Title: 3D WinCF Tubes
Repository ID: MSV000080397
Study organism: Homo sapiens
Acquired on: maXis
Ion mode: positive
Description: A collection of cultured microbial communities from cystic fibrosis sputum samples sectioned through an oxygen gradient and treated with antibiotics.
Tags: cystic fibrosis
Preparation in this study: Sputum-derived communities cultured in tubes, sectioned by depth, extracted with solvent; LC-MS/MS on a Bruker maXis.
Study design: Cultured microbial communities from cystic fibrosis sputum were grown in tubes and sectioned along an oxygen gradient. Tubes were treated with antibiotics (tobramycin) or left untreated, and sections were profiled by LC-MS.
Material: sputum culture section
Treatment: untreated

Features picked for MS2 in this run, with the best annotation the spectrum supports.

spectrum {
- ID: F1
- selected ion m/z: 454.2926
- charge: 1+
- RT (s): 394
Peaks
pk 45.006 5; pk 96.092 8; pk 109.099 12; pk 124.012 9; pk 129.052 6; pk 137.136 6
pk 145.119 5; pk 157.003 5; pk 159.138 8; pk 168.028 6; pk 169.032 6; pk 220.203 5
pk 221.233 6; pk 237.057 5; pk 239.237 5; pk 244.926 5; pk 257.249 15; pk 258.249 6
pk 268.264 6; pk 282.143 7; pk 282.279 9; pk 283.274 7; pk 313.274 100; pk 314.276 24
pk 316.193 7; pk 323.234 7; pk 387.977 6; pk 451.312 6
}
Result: LPE 16:0, C21H44NO7P, [M+H]+; lysophosphatidylethanolamine by its class-specific fragments.
Peak assignments: 157.003 C6H6O3P+; 159.138 C9H19O2+; 168.028 C7H6NO4+; 239.237 C16H31O+; 257.249 C16H33O2+; 268.264 C17H34NO+; 282.279 C18H36NO+; 313.274 C19H37O3+; 323.234 C16H36O4P+

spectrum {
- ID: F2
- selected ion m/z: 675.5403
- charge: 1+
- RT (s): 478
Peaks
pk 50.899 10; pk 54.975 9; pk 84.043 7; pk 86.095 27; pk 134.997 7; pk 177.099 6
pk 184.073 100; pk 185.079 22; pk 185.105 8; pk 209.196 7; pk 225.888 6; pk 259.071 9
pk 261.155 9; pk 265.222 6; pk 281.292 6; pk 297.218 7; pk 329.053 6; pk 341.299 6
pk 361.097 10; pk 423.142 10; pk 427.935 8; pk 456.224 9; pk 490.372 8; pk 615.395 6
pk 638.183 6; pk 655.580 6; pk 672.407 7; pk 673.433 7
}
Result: [M+H]+ of SM 32:1;O2, C37H75N2O6P (rule-based lipid annotation).
Peak assignments: 84.043 C4H6NO+; 281.292 C18H37N2+

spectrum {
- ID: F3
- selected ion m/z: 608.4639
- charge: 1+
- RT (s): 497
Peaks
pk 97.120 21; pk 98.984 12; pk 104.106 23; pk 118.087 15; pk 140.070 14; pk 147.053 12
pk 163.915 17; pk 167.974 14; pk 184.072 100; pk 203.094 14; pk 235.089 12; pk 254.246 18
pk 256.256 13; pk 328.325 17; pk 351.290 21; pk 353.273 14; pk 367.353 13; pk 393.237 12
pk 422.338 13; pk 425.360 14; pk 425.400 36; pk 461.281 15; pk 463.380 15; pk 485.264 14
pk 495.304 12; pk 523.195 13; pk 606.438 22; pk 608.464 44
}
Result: [M+H]+ of LPC 24:0, C32H66NO7P (rule-based lipid annotation).
Peak assignments: 98.984 H4O4P+; 104.106 C5H14NO+; 118.087 C5H12NO2+; 140.070 C7H10NO2+; 254.246 C16H32NO+; 367.353 C24H47O2+; 393.237 C19H38O6P+; 422.338 C22H49NO4P+; 425.360 C26H49O4+; 463.380 C29H51O4+; 608.464 precursor

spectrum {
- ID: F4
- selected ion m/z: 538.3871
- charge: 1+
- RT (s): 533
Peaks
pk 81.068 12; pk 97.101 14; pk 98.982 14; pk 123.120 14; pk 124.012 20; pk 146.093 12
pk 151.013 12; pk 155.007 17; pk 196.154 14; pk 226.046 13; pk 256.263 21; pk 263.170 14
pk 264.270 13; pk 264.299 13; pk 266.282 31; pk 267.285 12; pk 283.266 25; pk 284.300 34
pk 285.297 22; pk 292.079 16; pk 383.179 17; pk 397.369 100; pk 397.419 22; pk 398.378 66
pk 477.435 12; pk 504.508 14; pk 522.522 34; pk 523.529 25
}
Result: Lipid: LPE 22:0 (C27H56NO7P, [M+H]+).
Peak assignments: 81.068 C6H9+; 97.101 C7H13+; 226.046 C6H13NO6P+; 256.263 C16H34NO+; 266.282 C18H36N+; 397.369 C25H49O3+

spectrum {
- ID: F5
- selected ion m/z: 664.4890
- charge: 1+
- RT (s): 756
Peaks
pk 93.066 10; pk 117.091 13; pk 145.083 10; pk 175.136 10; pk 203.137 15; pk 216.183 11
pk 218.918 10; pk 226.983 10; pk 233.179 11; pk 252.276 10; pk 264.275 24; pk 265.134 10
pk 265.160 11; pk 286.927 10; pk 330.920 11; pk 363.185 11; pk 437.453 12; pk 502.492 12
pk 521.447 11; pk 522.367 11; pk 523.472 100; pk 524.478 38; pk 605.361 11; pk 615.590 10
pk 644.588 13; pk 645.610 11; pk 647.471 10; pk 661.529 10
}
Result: [M+H]+ of PE 30:0, C35H70NO8P (rule-based lipid annotation).
Peak assignments: 117.091 C6H13O2+; 265.160 C19H21O+; 523.472 C33H63O4+

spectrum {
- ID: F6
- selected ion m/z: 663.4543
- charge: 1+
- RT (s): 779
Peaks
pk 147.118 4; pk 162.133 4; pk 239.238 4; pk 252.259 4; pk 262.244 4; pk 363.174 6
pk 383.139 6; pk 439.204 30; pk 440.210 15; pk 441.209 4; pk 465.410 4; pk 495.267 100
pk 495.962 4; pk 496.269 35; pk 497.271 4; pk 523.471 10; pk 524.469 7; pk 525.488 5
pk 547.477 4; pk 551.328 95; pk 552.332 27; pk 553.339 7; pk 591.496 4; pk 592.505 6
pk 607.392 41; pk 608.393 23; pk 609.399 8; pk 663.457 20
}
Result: C42H63O4P, [M+H]+: Tris(2,4-di-tert-butylphenyl)phosphate or an isomer (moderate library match). CC(C)(C)c1ccc(OP(=O)(Oc2ccc(C(C)(C)C)cc2C(C)(C)C)Oc2ccc(C(C)(C)C)cc2C(C)(C)C)c(C(C)(C)C)c1. Belongs to Organic acids and derivatives > Organic phosphoric acids and derivatives.
Peak assignments: 383.139 C22H24O4P+; 439.204 C26H32O4P+; 495.267 C30H40O4P+; 551.328 C34H48O4P+; 553.339 C34H50O4P+; 607.392 C38H56O4P+ (C4H8 lost); 663.457 precursor
